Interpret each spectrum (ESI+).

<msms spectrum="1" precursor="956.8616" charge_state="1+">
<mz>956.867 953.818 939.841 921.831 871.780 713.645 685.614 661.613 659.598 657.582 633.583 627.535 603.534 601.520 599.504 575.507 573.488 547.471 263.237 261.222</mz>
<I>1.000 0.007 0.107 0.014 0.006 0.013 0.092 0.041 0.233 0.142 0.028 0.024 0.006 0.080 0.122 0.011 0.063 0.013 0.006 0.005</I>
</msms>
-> [M+NH4]+ of TG 58:4, C61H110O6 (rule-based lipid annotation). Elutes at 10.9 min.
Annotated peaks: 956.867 precursor | 939.841 C61H111O6+ loss of NH3 | 921.831 C61H109O5+ loss of H2O + NH3 | 713.645 C47H85O4+ | 685.614 C45H81O4+ | 661.613 C43H81O4+ | 659.598 C43H79O4+ | 657.582 C43H77O4+ | 633.583 C41H77O4+ | 627.535 C41H71O4+ | 601.520 C39H69O4+ | 599.504 C39H67O4+ | 575.507 C37H67O4+ | 573.488 C37H65O4+ | 547.471 C35H63O4+

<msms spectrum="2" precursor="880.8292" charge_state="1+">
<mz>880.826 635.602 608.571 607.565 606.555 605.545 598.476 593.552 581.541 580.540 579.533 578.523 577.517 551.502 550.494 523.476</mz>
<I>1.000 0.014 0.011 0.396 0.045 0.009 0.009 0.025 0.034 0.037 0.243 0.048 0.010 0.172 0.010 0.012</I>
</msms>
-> triacylglycerol; TG 52:0; C55H106O6; [M+NH4]+. Elutes at 11.1 min.
Annotated peaks: 880.826 precursor | 607.565 C39H75O4+ | 593.552 C38H73O4+ | 579.533 C37H71O4+ | 551.502 C35H67O4+

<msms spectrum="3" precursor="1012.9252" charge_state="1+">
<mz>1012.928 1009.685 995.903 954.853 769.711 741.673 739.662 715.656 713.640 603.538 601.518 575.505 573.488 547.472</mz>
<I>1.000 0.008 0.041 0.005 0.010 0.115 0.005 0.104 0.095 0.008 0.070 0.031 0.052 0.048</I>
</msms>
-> Lipid: TG 62:4 (C65H118O6, [M+NH4]+). Only the total of carbons and double bonds is known. Elutes at 11.4 min.
Annotated peaks: 1012.928 precursor | 995.903 C65H119O6+ loss of NH3 | 954.853 C61H112NO6+ loss of C4H10 | 769.711 C51H93O4+ | 741.673 C49H89O4+ | 739.662 C49H87O4+ | 715.656 C47H87O4+ | 713.640 C47H85O4+ | 603.538 C39H71O4+ | 601.518 C39H69O4+ | 575.505 C37H67O4+ | 573.488 C37H65O4+

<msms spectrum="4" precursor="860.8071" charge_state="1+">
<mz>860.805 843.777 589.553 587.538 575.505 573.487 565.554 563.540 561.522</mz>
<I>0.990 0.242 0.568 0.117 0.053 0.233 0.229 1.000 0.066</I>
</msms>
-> Likely formula C55H102O5 ([M+NH4]+, ion C55H106NO5+). Likely class: Glycerolipids. Estimated probability 0.99. Elutes at 10.8 min.
Annotated peaks: 860.805 precursor | 843.777 C55H103O5+ loss of NH3 | 589.553 C39H73O3+ | 587.538 C39H71O3+ | 575.505 C37H67O4+ | 565.554 C37H73O3+ | 563.540 C37H71O3+ | 561.522 C37H69O3+

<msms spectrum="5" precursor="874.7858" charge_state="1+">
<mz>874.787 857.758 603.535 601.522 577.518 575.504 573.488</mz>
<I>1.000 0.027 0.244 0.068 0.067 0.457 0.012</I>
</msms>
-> [M+NH4]+ of TG 52:3, C55H100O6 (rule-based lipid annotation). Elutes at 11.5 min.
Annotated peaks: 874.787 precursor | 857.758 C55H101O6+ loss of NH3 | 603.535 C39H71O4+ | 601.522 C39H69O4+ | 577.518 C37H69O4+ | 575.504 C37H67O4+

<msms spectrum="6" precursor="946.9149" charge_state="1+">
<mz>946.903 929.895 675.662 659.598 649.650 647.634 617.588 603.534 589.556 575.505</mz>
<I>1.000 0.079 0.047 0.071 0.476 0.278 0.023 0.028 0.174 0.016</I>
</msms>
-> Tentative composition C61H120NO5+. Elutes at 11.8 min.
Annotated peaks: 929.895 C61H117O5+ loss of NH3 | 675.662 C45H87O3+ | 649.650 C43H85O3+ | 647.634 C43H83O3+ | 617.588 C41H77O3+ | 589.556 C39H73O3+

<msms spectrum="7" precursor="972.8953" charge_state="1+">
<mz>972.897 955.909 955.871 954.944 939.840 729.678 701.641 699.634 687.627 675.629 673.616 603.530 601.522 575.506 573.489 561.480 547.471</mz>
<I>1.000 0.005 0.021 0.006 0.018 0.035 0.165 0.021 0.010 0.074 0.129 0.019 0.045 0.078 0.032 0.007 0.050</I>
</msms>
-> Level 3: TG 59:3 | C62H114O6 | [M+NH4]+. Elutes at 11.2 min.
Annotated peaks: 972.897 precursor | 955.871 C62H115O6+ loss of NH3 | 729.678 C48H89O4+ | 701.641 C46H85O4+ | 687.627 C45H83O4+ | 675.629 C44H83O4+ | 673.616 C44H81O4+ | 603.530 C39H71O4+ | 601.522 C39H69O4+ | 575.506 C37H67O4+ | 573.489 C37H65O4+ | 547.471 C35H63O4+

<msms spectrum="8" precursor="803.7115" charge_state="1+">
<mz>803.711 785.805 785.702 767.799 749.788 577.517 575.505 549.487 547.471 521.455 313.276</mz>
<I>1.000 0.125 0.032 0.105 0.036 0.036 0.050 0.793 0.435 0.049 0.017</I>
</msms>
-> Tentative composition C51H95O6+. Elutes at 10.1 min.
Annotated peaks: 803.711 precursor | 785.702 C51H93O5+ loss of H2O | 577.517 C37H69O4+ | 575.505 C37H67O4+ | 549.487 C35H65O4+ | 547.471 C35H63O4+ | 521.455 C33H61O4+

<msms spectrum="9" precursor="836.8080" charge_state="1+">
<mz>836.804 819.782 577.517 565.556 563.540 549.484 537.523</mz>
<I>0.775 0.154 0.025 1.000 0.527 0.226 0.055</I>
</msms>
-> Tentative composition C53H106NO5+. Elutes at 11.0 min.
Annotated peaks: 836.804 precursor | 819.782 C53H103O5+ loss of NH3 | 565.556 C37H73O3+ | 563.540 C37H71O3+ | 537.523 C35H69O3+

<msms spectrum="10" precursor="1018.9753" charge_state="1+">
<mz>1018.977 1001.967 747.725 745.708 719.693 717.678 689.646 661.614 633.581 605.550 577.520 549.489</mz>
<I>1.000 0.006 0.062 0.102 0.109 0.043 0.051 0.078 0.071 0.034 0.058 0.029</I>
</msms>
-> Level 3: TG 62:1 | C65H124O6 | [M+NH4]+. Only the total of carbons and double bonds is known. Elutes at 12.1 min.
Annotated peaks: 1018.977 precursor | 747.725 C49H95O4+ | 745.708 C49H93O4+ | 719.693 C47H91O4+ | 717.678 C47H89O4+ | 689.646 C45H85O4+ | 661.614 C43H81O4+ | 633.581 C41H77O4+ | 605.550 C39H73O4+ | 577.520 C37H69O4+

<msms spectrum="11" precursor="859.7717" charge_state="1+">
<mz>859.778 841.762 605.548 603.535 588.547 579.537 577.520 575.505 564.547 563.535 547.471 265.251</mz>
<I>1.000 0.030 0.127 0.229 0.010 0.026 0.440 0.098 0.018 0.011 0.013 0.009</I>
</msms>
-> Likely formula C55H102O6 ([M+H]+, ion C55H103O6+). Likely class: Glycerolipids. Estimated probability 0.97. Elutes at 10.6 min.
Annotated peaks: 859.778 precursor | 841.762 C55H101O5+ loss of H2O | 605.548 C39H73O4+ | 603.535 C39H71O4+ | 579.537 C37H71O4+ | 577.520 C37H69O4+ | 575.505 C37H67O4+

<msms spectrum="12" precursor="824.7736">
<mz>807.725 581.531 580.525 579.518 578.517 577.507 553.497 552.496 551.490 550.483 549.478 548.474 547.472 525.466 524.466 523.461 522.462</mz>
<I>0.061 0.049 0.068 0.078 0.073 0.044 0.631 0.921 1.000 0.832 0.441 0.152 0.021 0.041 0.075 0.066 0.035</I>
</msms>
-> Unassigned. Elutes at 10.1 min.

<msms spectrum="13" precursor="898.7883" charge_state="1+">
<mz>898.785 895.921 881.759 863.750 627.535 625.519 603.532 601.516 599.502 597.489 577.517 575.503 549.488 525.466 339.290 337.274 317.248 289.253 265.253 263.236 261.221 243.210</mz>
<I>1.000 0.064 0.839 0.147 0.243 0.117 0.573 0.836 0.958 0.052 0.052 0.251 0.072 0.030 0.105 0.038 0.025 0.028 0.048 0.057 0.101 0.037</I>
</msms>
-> triacylglycerol; TG 54:5; C57H100O6; [M+NH4]+. Only the total of carbons and double bonds is known. Elutes at 10.3 min.
Annotated peaks: 898.785 precursor | 881.759 C57H101O6+ loss of NH3 | 863.750 C57H99O5+ loss of H2O + NH3 | 627.535 C41H71O4+ | 625.519 C41H69O4+ | 603.532 C39H71O4+ | 601.516 C39H69O4+ | 599.502 C39H67O4+ | 597.489 C39H65O4+ | 577.517 C37H69O4+ | 575.503 C37H67O4+ | 549.488 C35H65O4+ | 339.290 C21H39O3+ | 265.253 C18H33O+ | 263.236 C18H31O+ | 261.221 C18H29O+

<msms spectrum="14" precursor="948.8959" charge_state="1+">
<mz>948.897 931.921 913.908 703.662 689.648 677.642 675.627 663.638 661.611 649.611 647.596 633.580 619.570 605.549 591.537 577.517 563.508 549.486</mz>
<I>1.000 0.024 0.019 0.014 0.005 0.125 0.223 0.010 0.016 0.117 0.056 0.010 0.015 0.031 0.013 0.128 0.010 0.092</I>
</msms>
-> Lipid: TG 57:1 (C60H114O6, [M+NH4]+). Elutes at 11.4 min.
Annotated peaks: 948.897 precursor | 703.662 C46H87O4+ | 677.642 C44H85O4+ | 675.627 C44H83O4+ | 661.611 C43H81O4+ | 649.611 C42H81O4+ | 647.596 C42H79O4+ | 633.580 C41H77O4+ | 619.570 C40H75O4+ | 605.549 C39H73O4+ | 591.537 C38H71O4+ | 577.517 C37H69O4+ | 549.486 C35H65O4+

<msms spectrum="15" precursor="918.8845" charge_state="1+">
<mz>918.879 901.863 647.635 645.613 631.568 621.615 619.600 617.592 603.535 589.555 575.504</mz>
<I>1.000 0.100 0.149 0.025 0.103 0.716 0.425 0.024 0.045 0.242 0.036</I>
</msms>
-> Tentative composition C59H116NO5+. Elutes at 11.5 min.
Annotated peaks: 918.879 precursor | 901.863 C59H113O5+ loss of NH3 | 647.635 C43H83O3+ | 621.615 C41H81O3+ | 619.600 C41H79O3+ | 589.555 C39H73O3+

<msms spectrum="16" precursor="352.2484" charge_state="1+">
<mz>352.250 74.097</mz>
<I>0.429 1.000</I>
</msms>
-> The ion is C20H34NO4+. Estimated probability 0.95. Elutes at 11.6 min.
Annotated peaks: 352.250 precursor | 74.097 C4H12N+

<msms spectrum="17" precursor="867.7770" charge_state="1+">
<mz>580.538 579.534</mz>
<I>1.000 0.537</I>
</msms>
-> Tentative composition C55H104NaO5+. Elutes at 11.0 min.

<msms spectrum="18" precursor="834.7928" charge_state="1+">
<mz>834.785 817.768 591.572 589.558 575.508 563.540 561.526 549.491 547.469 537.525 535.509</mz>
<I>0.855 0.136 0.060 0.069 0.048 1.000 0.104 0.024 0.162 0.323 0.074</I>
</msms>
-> Tentative composition C53H104NO5+. Elutes at 10.8 min.
Annotated peaks: 834.785 precursor | 817.768 C53H101O5+ loss of NH3 | 591.572 C39H75O3+ | 589.558 C39H73O3+ | 563.540 C37H71O3+ | 561.526 C37H69O3+ | 537.525 C35H69O3+ | 535.509 C35H67O3+

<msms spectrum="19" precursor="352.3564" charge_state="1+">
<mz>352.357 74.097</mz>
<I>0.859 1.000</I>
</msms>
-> The ion is C23H46NO+. Likely class: Fatty Acyls. Estimated probability 0.93. Elutes at 12.3 min.
Annotated peaks: 352.357 precursor | 74.097 C4H12N+

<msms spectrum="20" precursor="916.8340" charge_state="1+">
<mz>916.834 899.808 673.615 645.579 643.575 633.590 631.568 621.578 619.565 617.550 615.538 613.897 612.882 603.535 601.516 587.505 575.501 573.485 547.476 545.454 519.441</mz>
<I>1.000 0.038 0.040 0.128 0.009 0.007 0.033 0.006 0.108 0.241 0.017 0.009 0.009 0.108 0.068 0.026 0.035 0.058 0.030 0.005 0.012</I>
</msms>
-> Lipid: TG 55:3 (C58H106O6, [M+NH4]+). Sum composition; the individual chains are not resolved. Elutes at 10.8 min.
Annotated peaks: 916.834 precursor | 899.808 C58H107O6+ loss of NH3 | 673.615 C44H81O4+ | 645.579 C42H77O4+ | 631.568 C41H75O4+ | 619.565 C40H75O4+ | 617.550 C40H73O4+ | 615.538 C40H71O4+ | 603.535 C39H71O4+ | 601.516 C39H69O4+ | 587.505 C38H67O4+ | 575.501 C37H67O4+ | 573.485 C37H65O4+ | 519.441 C33H59O4+

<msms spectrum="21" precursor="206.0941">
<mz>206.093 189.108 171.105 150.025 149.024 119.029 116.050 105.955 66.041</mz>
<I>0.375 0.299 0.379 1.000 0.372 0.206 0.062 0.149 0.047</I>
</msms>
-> No confident match or formula. Elutes at 10.7 min.

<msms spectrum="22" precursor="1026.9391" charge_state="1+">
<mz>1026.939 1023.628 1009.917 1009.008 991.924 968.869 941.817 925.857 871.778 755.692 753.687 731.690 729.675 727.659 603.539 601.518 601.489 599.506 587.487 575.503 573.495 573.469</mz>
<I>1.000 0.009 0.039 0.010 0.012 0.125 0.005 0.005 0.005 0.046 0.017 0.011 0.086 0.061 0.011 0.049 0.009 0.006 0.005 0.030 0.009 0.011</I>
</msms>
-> The ion is C66H124NO6+. Likely class: Glycerolipids. Estimated probability 0.91. Elutes at 11.5 min.
Annotated peaks: 1026.939 precursor | 1009.917 C66H121O6+ loss of NH3 | 968.869 C62H114NO6+ loss of C4H10 | 925.857 C61H113O5+ loss of C5H11NO | 871.778 C56H103O6+ loss of C10H21N | 755.692 C50H91O4+ | 731.690 C48H91O4+ | 729.675 C48H89O4+ | 727.659 C48H87O4+ | 603.539 C39H71O4+ | 601.518 C39H69O4+ | 599.506 C39H67O4+ | 575.503 C37H67O4+

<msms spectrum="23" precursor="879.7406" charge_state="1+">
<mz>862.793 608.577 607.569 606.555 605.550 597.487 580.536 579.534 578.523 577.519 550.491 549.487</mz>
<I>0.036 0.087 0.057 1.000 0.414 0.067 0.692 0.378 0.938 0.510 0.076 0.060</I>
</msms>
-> Tentative composition C55H100NaO6+. Elutes at 11.4 min.
Annotated peaks: 607.569 C39H75O4+

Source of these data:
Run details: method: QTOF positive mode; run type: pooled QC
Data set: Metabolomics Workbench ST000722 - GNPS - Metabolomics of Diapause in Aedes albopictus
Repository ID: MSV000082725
